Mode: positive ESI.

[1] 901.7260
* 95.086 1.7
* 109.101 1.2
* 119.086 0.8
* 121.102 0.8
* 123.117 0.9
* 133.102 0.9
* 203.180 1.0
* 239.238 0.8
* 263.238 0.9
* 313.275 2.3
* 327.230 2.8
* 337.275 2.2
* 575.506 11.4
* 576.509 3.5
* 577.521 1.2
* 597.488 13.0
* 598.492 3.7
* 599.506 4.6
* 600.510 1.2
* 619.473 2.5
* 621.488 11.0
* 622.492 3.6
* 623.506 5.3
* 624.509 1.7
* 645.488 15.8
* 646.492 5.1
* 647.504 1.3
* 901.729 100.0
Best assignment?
C57H98NaO6+; most likely C57H98O6 as [M+Na]+. No structure assigned. RT 27.2 min.
Fragment ions: 95.086 C7H11+; 109.101 C8H13+; 119.086 C9H11+; 121.102 C9H13+; 123.117 C9H15+; 133.102 C10H13+; 203.180 C15H23+; 239.238 C16H31O+; 263.238 C18H31O+; 313.275 C19H37O3+; 327.230 C20H32NaO2+; 337.275 C21H37O3+; 575.506 C37H67O4+; 577.521 C37H69O4+; 599.506 C39H67O4+; 623.506 C41H67O4+; 645.488 C41H66NaO4+; 901.729 C57H98NaO6+ (precursor)

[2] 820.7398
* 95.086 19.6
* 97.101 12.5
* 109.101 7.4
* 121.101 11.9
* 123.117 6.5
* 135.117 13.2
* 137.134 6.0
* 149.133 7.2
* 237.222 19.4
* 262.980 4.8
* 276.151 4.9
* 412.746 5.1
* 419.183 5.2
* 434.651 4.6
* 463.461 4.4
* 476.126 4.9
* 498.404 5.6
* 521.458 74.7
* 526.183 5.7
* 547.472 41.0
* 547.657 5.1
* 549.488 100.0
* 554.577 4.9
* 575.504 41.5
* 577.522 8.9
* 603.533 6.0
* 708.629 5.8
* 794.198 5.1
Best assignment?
triacylglycerol; TG 48:2; C51H94O6; [M+NH4]+. Sum composition; the individual chains are not resolved. RT 27.1 min.
Fragment ions: 95.086 C7H11+; 97.101 C7H13+; 109.101 C8H13+; 121.101 C9H13+; 123.117 C9H15+; 135.117 C10H15+; 149.133 C11H17+; 237.222 C16H29O+; 521.458 C33H61O4+; 547.472 C35H63O4+; 549.488 C35H65O4+; 575.504 C37H67O4+; 577.522 C37H69O4+; 603.533 C39H71O4+

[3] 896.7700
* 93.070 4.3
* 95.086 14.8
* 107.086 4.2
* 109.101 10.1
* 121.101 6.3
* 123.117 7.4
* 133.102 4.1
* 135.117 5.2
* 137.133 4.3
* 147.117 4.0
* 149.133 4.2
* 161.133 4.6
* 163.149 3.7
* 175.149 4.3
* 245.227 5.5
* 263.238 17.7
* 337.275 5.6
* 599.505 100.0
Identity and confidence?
triacylglycerol; TG 54:6; C57H98O6; [M+NH4]+. RT 26.8 min.
Fragment ions: 93.070 C7H9+; 95.086 C7H11+; 107.086 C8H11+; 109.101 C8H13+; 121.101 C9H13+; 123.117 C9H15+; 133.102 C10H13+; 135.117 C10H15+; 137.133 C10H17+; 149.133 C11H17+; 161.133 C12H17+; 175.149 C13H19+; 245.227 C18H29+; 263.238 C18H31O+; 337.275 C21H37O3+; 599.505 C39H67O4+

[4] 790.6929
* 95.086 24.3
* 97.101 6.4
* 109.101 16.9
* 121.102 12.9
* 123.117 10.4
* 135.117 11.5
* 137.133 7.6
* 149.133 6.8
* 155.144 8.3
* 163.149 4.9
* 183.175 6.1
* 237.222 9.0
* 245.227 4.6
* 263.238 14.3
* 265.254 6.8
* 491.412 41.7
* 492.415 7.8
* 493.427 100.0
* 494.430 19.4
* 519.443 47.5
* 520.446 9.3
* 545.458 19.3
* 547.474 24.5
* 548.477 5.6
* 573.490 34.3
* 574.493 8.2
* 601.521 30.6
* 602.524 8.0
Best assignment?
[M+NH4]+ of TG 46:3, C49H88O6 (rule-based lipid annotation). RT 26.1 min.
Fragment ions: 95.086 C7H11+; 97.101 C7H13+; 109.101 C8H13+; 121.102 C9H13+; 123.117 C9H15+; 135.117 C10H15+; 137.133 C10H17+; 149.133 C11H17+; 155.144 C10H19O+; 163.149 C12H19+; 183.175 C12H23O+; 237.222 C16H29O+; 245.227 C18H29+; 263.238 C18H31O+; 265.254 C18H33O+; 491.412 C31H55O4+; 493.427 C31H57O4+; 519.443 C33H59O4+; 545.458 C35H61O4+; 547.474 C35H63O4+; 573.490 C37H65O4+; 601.521 C39H69O4+

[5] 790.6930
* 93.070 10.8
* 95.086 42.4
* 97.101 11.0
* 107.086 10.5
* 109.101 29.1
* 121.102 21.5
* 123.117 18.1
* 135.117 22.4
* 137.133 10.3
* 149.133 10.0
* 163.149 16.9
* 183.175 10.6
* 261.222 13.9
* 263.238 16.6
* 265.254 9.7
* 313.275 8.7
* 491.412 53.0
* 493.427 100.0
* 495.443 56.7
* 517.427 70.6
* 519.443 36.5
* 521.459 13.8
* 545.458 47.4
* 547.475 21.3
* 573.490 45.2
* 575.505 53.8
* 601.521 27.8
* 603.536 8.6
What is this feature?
triacylglycerol; TG 46:3; C49H88O6; [M+NH4]+. Only the total of carbons and double bonds is known. RT 26.2 min.
Fragment ions: 93.070 C7H9+; 95.086 C7H11+; 97.101 C7H13+; 107.086 C8H11+; 109.101 C8H13+; 121.102 C9H13+; 123.117 C9H15+; 135.117 C10H15+; 137.133 C10H17+; 149.133 C11H17+; 163.149 C12H19+; 183.175 C12H23O+; 261.222 C18H29O+; 263.238 C18H31O+; 265.254 C18H33O+; 313.275 C19H37O3+; 491.412 C31H55O4+; 493.427 C31H57O4+; 495.443 C31H59O4+; 517.427 C33H57O4+; 519.443 C33H59O4+; 521.459 C33H61O4+; 545.458 C35H61O4+; 547.475 C35H63O4+; 573.490 C37H65O4+; 575.505 C37H67O4+; 601.521 C39H69O4+; 603.536 C39H71O4+

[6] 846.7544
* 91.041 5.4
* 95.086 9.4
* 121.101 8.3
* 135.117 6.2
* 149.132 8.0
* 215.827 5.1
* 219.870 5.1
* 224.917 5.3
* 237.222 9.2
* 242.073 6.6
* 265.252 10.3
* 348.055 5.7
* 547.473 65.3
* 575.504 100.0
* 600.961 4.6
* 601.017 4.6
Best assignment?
Level 3: TG 50:3 | C53H96O6 | [M+NH4]+. Only the total of carbons and double bonds is known. RT 27.2 min.
Fragment ions: 95.086 C7H11+; 121.101 C9H13+; 135.117 C10H15+; 149.132 C11H17+; 237.222 C16H29O+; 265.252 C18H33O+; 547.473 C35H63O4+; 575.504 C37H67O4+

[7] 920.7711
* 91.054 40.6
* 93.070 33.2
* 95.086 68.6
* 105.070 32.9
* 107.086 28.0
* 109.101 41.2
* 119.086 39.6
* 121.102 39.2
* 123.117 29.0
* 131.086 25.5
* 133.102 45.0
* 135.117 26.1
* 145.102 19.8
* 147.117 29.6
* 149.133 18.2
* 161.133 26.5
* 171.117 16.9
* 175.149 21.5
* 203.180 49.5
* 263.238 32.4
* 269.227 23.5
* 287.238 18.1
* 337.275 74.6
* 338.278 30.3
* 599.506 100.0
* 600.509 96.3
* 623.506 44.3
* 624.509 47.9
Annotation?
triacylglycerol; TG 56:8; C59H98O6; [M+NH4]+. RT 26.7 min.
Fragment ions: 91.054 C7H7+; 93.070 C7H9+; 95.086 C7H11+; 105.070 C8H9+; 107.086 C8H11+; 109.101 C8H13+; 119.086 C9H11+; 121.102 C9H13+; 123.117 C9H15+; 131.086 C10H11+; 133.102 C10H13+; 135.117 C10H15+; 145.102 C11H13+; 147.117 C11H15+; 149.133 C11H17+; 161.133 C12H17+; 171.117 C13H15+; 175.149 C13H19+; 203.180 C15H23+; 263.238 C18H31O+; 269.227 C20H29+; 287.238 C20H31O+; 337.275 C21H37O3+; 599.506 C39H67O4+; 600.509 C39H68O4+•; 623.506 C41H67O4+; 624.509 C41H68O4+•

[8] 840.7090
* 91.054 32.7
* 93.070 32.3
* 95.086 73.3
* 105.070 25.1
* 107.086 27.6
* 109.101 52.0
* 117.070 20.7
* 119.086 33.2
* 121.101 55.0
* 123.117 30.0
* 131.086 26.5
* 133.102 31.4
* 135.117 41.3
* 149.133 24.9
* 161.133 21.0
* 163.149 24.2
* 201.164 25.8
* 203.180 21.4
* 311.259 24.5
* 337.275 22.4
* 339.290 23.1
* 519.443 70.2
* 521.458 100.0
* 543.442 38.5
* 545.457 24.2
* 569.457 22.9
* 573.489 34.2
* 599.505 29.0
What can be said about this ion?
Lipid: TG 50:6 (C53H90O6, [M+NH4]+). RT 26.1 min.
Fragment ions: 91.054 C7H7+; 93.070 C7H9+; 95.086 C7H11+; 105.070 C8H9+; 107.086 C8H11+; 109.101 C8H13+; 117.070 C9H9+; 119.086 C9H11+; 121.101 C9H13+; 123.117 C9H15+; 131.086 C10H11+; 133.102 C10H13+; 135.117 C10H15+; 149.133 C11H17+; 161.133 C12H17+; 163.149 C12H19+; 201.164 C15H21+; 203.180 C15H23+; 311.259 C19H35O3+; 337.275 C21H37O3+; 339.290 C21H39O3+; 519.443 C33H59O4+; 521.458 C33H61O4+; 543.442 C35H59O4+; 545.457 C35H61O4+; 569.457 C37H61O4+; 573.489 C37H65O4+; 599.505 C39H67O4+

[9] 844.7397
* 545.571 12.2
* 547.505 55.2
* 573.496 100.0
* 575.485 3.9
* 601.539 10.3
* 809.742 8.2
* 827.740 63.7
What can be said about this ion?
The ion is C53H98NO6+. RT 26.7 min.
Fragment ions: 601.539 C36H73O6+; 827.740 C53H97NO5+•

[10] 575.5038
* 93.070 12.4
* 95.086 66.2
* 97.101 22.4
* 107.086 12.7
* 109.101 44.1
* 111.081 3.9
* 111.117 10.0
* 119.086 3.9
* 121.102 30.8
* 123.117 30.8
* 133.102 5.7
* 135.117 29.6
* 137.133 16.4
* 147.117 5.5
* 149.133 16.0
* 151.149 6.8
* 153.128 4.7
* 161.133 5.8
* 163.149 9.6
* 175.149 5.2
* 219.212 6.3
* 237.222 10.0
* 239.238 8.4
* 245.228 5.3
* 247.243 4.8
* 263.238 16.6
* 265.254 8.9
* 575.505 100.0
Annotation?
The ion is C37H67O4+. Class: Glycerolipids. RT 27.2 min.
Fragment ions: 93.070 C7H9+; 95.086 C7H11+; 97.101 C7H13+; 107.086 C8H11+; 109.101 C8H13+; 111.081 C7H11O+; 111.117 C8H15+; 119.086 C9H11+; 121.102 C9H13+; 123.117 C9H15+; 133.102 C10H13+; 135.117 C10H15+; 137.133 C10H17+; 147.117 C11H15+; 149.133 C11H17+; 151.149 C11H19+; 153.128 C10H17O+; 161.133 C12H17+; 163.149 C12H19+; 175.149 C13H19+; 219.212 C16H27+; 237.222 C16H29O+; 239.238 C16H31O+; 245.228 C18H29+; 247.243 C18H31+; 263.238 C18H31O+; 265.254 C18H33O+; 575.505 C37H67O4+ (precursor)

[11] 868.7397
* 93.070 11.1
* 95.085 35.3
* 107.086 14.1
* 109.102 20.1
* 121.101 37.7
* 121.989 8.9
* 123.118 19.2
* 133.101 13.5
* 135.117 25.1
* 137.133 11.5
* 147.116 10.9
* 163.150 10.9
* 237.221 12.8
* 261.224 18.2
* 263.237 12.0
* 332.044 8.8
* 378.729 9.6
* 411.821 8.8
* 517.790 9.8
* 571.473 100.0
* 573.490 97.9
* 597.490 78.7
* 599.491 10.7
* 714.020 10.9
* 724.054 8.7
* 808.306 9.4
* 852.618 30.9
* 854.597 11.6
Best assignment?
Level 3: TG 52:6 | C55H94O6 | [M+NH4]+. RT 26.3 min.
Fragment ions: 93.070 C7H9+; 95.085 C7H11+; 107.086 C8H11+; 109.102 C8H13+; 121.101 C9H13+; 123.118 C9H15+; 133.101 C10H13+; 135.117 C10H15+; 137.133 C10H17+; 147.116 C11H15+; 237.221 C16H29O+; 263.237 C18H31O+; 571.473 C37H63O4+; 573.490 C37H65O4+; 597.490 C39H65O4+; 599.491 C38H65NO4+•

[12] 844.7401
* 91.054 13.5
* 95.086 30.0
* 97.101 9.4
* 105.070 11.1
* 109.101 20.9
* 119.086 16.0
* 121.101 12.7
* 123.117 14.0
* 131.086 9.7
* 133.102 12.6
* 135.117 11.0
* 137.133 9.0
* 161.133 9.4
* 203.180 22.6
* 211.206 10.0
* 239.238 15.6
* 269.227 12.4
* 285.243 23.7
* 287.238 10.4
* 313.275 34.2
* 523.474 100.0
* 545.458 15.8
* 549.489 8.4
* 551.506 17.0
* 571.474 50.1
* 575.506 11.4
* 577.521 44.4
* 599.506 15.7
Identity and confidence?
triacylglycerol; TG 50:4; C53H94O6; [M+NH4]+. Only the total of carbons and double bonds is known. RT 27.1 min.
Fragment ions: 91.054 C7H7+; 95.086 C7H11+; 97.101 C7H13+; 105.070 C8H9+; 109.101 C8H13+; 119.086 C9H11+; 121.101 C9H13+; 123.117 C9H15+; 131.086 C10H11+; 133.102 C10H13+; 135.117 C10H15+; 137.133 C10H17+; 161.133 C12H17+; 203.180 C15H23+; 211.206 C14H27O+; 239.238 C16H31O+; 269.227 C20H29+; 285.243 C17H33O3+; 287.238 C20H31O+; 313.275 C19H37O3+; 523.474 C33H63O4+; 545.458 C35H61O4+; 549.489 C35H65O4+; 551.506 C35H67O4+; 571.474 C37H63O4+; 575.506 C37H67O4+; 577.521 C37H69O4+; 599.506 C39H67O4+

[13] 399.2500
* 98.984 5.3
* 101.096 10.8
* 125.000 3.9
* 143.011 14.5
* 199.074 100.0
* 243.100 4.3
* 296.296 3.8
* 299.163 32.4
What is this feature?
C18H39O7P, seen as [M+H]+. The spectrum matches Tri(butoxyethyl)phosphate, CCCCOCCOP(=O)(OCCOCCCC)OCCOCCCC (MSI level 2). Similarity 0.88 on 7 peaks. RT 26.1 min.
Fragment ions: 98.984 H4O4P+; 101.096 C6H13O+ (piece *CCOCCCC); 125.000 C2H6O4P+; 143.011 C2H8O5P+; 199.074 C6H16O5P+; 243.100 C8H20O6P+; 299.163 C12H28O6P+ (piece *OP(=O)(OCCOCCCC)OCCOCCCC)

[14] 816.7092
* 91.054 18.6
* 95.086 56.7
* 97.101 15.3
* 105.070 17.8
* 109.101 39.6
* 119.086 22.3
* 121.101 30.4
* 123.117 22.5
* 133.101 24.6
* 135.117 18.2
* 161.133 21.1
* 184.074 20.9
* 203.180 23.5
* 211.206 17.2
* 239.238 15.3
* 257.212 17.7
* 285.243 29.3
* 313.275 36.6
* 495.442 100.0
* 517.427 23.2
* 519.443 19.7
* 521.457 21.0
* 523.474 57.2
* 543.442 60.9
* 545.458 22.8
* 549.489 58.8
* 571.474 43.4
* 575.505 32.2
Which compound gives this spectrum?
triacylglycerol; TG 48:4; C51H90O6; [M+NH4]+. RT 26.5 min.
Fragment ions: 91.054 C7H7+; 95.086 C7H11+; 97.101 C7H13+; 105.070 C8H9+; 109.101 C8H13+; 119.086 C9H11+; 121.101 C9H13+; 123.117 C9H15+; 133.101 C10H13+; 135.117 C10H15+; 161.133 C12H17+; 203.180 C15H23+; 211.206 C14H27O+; 239.238 C16H31O+; 257.212 C15H29O3+; 285.243 C17H33O3+; 313.275 C19H37O3+; 495.442 C31H59O4+; 517.427 C33H57O4+; 519.443 C33H59O4+; 521.457 C33H61O4+; 523.474 C33H63O4+; 543.442 C35H59O4+; 545.458 C35H61O4+; 549.489 C35H65O4+; 571.474 C37H63O4+; 575.505 C37H67O4+

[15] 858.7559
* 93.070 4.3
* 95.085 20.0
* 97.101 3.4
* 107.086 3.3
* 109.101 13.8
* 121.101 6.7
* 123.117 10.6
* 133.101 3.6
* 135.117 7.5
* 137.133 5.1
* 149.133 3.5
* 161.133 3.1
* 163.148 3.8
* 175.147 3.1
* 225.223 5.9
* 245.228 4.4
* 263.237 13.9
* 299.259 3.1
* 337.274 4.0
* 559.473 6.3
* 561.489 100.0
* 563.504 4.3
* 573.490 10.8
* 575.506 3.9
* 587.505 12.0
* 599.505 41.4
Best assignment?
Lipid: TG 51:4 (C54H96O6, [M+NH4]+). RT 27.0 min.
Fragment ions: 93.070 C7H9+; 95.085 C7H11+; 109.101 C8H13+; 121.101 C9H13+; 123.117 C9H15+; 135.117 C10H15+; 137.133 C10H17+; 225.223 C15H29O+; 245.228 C18H29+; 263.237 C18H31O+; 559.473 C36H63O4+; 561.489 C36H65O4+; 563.504 C36H67O4+; 573.490 C37H65O4+; 587.505 C38H67O4+; 599.505 C39H67O4+

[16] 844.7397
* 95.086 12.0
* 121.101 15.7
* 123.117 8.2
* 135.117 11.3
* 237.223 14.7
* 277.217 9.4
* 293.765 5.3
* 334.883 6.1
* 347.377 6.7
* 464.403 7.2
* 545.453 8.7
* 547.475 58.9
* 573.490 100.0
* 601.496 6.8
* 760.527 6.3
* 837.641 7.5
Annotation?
Level 3: TG 50:4 | C53H94O6 | [M+NH4]+. Sum composition; the individual chains are not resolved. RT 26.7 min.
Fragment ions: 95.086 C7H11+; 121.101 C9H13+; 123.117 C9H15+; 135.117 C10H15+; 237.223 C16H29O+; 277.217 C18H29O2+; 547.475 C35H63O4+; 573.490 C37H65O4+

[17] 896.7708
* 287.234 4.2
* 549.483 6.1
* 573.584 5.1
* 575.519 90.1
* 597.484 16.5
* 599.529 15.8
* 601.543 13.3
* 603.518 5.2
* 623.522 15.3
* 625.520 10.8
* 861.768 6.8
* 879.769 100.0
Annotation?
The ion is C57H102NO6+. Class: Glycerolipids. RT 27.1 min.
Fragment ions: 575.519 C41H67O+; 599.529 C39H69NO3+•; 601.543 C36H73O6+; 625.520 C41H69O4+; 879.769 C57H101NO5+•

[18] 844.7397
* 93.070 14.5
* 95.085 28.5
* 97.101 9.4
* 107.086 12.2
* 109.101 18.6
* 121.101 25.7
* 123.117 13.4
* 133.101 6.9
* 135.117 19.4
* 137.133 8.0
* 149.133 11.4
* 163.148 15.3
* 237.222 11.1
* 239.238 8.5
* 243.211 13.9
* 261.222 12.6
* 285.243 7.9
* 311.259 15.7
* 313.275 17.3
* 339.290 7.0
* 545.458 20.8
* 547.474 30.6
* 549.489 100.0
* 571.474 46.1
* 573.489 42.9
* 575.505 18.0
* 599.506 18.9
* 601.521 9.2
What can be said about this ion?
Level 3: TG 50:4 | C53H94O6 | [M+NH4]+. Only the total of carbons and double bonds is known. RT 27.0 min.
Fragment ions: 93.070 C7H9+; 95.085 C7H11+; 97.101 C7H13+; 107.086 C8H11+; 109.101 C8H13+; 121.101 C9H13+; 123.117 C9H15+; 133.101 C10H13+; 135.117 C10H15+; 137.133 C10H17+; 149.133 C11H17+; 163.148 C12H19+; 237.222 C16H29O+; 239.238 C16H31O+; 243.211 C18H27+; 261.222 C18H29O+; 285.243 C17H33O3+; 311.259 C19H35O3+; 313.275 C19H37O3+; 339.290 C21H39O3+; 545.458 C35H61O4+; 547.474 C35H63O4+; 549.489 C35H65O4+; 571.474 C37H63O4+; 573.489 C37H65O4+; 575.505 C37H67O4+; 599.506 C39H67O4+; 601.521 C39H69O4+

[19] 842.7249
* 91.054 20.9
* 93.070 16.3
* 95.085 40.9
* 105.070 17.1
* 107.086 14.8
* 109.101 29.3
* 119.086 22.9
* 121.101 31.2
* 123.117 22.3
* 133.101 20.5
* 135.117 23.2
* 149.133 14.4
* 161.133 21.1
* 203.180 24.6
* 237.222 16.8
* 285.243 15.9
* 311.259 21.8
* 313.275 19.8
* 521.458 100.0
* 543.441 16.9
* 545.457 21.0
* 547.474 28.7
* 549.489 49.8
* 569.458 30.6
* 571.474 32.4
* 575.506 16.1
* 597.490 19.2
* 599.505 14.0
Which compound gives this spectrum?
Lipid: TG 50:5 (C53H92O6, [M+NH4]+). Sum composition; the individual chains are not resolved. RT 26.5 min.
Fragment ions: 91.054 C7H7+; 93.070 C7H9+; 95.085 C7H11+; 105.070 C8H9+; 107.086 C8H11+; 109.101 C8H13+; 119.086 C9H11+; 121.101 C9H13+; 123.117 C9H15+; 133.101 C10H13+; 135.117 C10H15+; 149.133 C11H17+; 161.133 C12H17+; 203.180 C15H23+; 237.222 C16H29O+; 285.243 C17H33O3+; 311.259 C19H35O3+; 313.275 C19H37O3+; 521.458 C33H61O4+; 543.441 C35H59O4+; 545.457 C35H61O4+; 547.474 C35H63O4+; 549.489 C35H65O4+; 569.458 C37H61O4+; 571.474 C37H63O4+; 575.506 C37H67O4+; 597.490 C39H65O4+; 599.505 C39H67O4+

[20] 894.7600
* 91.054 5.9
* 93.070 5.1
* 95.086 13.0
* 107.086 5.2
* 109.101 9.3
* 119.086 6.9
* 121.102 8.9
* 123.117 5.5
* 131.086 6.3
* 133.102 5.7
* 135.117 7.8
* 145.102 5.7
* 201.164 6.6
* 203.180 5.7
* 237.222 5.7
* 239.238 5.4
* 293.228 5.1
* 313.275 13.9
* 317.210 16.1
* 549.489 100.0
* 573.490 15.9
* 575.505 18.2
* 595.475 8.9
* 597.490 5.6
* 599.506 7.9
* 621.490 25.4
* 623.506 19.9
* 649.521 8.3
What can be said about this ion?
Level 3: TG 54:7 | C57H96O6 | [M+NH4]+. Sum composition; the individual chains are not resolved. RT 26.9 min.
Fragment ions: 91.054 C7H7+; 93.070 C7H9+; 95.086 C7H11+; 107.086 C8H11+; 109.101 C8H13+; 119.086 C9H11+; 121.102 C9H13+; 123.117 C9H15+; 131.086 C10H11+; 133.102 C10H13+; 135.117 C10H15+; 145.102 C11H13+; 201.164 C15H21+; 203.180 C15H23+; 237.222 C16H29O+; 239.238 C16H31O+; 293.228 C22H29+; 313.275 C19H37O3+; 549.489 C35H65O4+; 573.490 C37H65O4+; 575.505 C37H67O4+; 595.475 C39H63O4+; 597.490 C39H65O4+; 599.506 C39H67O4+; 621.490 C41H65O4+; 623.506 C41H67O4+; 649.521 C43H69O4+

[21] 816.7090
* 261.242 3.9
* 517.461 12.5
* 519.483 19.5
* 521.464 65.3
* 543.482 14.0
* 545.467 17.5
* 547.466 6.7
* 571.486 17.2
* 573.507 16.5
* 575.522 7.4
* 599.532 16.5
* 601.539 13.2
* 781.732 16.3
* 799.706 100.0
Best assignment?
The ion is C51H94NO6+. RT 26.3 min.
Fragment ions: 517.461 C34H61O3+; 573.507 C34H69O6+; 601.539 C36H73O6+; 799.706 C51H93NO5+•

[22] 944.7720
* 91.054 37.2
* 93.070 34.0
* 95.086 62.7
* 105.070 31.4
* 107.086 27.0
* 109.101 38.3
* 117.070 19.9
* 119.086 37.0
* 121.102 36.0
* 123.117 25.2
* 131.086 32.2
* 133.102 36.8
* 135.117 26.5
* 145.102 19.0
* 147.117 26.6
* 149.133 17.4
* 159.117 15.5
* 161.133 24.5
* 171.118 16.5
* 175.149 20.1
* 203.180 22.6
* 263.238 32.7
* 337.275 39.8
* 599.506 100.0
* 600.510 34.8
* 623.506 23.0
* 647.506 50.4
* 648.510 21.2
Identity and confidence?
[M+NH4]+ of TG 58:10, C61H98O6 (rule-based lipid annotation). Only the total of carbons and double bonds is known. RT 26.5 min.
Fragment ions: 91.054 C7H7+; 93.070 C7H9+; 95.086 C7H11+; 105.070 C8H9+; 107.086 C8H11+; 109.101 C8H13+; 117.070 C9H9+; 119.086 C9H11+; 121.102 C9H13+; 123.117 C9H15+; 131.086 C10H11+; 133.102 C10H13+; 135.117 C10H15+; 145.102 C11H13+; 147.117 C11H15+; 149.133 C11H17+; 159.117 C12H15+; 161.133 C12H17+; 171.118 C13H15+; 175.149 C13H19+; 203.180 C15H23+; 263.238 C18H31O+; 337.275 C21H37O3+; 599.506 C39H67O4+; 623.506 C41H67O4+; 647.506 C43H67O4+

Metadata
Instrument: LTQ Velos ETD
Run type: pooled QC
Method: LC-MS/MS lipidomics positive mode
Project: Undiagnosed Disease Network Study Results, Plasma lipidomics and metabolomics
